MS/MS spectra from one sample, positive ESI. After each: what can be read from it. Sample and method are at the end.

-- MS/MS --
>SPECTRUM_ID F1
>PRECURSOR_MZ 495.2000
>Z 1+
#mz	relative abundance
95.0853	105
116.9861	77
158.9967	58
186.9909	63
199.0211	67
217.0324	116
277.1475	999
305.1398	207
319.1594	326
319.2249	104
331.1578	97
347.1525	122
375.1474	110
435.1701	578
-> No annotation. Observed at 309 s.

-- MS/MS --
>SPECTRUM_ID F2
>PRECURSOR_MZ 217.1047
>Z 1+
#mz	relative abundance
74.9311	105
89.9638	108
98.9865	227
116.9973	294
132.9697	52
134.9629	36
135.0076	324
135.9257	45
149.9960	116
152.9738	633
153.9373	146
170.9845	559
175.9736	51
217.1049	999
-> Unknown. Observed at 333 s.

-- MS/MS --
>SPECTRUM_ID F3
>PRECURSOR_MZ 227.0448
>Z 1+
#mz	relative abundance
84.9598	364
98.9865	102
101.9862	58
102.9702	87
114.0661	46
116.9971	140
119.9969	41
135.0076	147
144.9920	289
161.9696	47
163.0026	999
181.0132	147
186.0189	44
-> No confident match or formula. Observed at 336 s.

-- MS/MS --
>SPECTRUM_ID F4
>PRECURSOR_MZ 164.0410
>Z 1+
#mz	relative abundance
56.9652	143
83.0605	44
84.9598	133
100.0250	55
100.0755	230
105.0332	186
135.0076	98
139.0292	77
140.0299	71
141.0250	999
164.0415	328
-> Unknown. Observed at 343 s.

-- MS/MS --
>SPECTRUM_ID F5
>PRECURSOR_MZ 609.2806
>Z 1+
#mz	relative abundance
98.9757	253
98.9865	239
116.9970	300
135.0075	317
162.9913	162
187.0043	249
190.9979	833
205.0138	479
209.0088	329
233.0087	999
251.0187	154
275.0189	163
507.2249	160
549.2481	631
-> No annotation. Observed at 347 s.

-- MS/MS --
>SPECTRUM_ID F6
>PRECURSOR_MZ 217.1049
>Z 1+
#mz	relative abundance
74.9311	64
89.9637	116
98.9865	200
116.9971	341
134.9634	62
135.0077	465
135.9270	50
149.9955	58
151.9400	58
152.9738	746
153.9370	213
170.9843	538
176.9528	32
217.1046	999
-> Not annotated. Observed at 364 s.

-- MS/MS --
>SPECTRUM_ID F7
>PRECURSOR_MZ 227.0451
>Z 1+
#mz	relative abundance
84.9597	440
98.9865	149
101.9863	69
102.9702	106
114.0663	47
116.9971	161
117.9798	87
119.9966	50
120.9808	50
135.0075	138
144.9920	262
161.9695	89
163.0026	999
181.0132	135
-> Unknown. Observed at 366 s.

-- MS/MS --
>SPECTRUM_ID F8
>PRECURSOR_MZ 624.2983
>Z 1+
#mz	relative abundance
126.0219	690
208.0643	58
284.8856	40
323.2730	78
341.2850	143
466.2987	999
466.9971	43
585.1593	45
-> Unassigned. Observed at 369 s.

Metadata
Sample origin: Homo sapiens
MS platform: Q Exactive
This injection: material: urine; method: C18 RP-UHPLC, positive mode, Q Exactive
Project: IIN - Seed Urine Data
Tags: Urine, Diabetes, Human
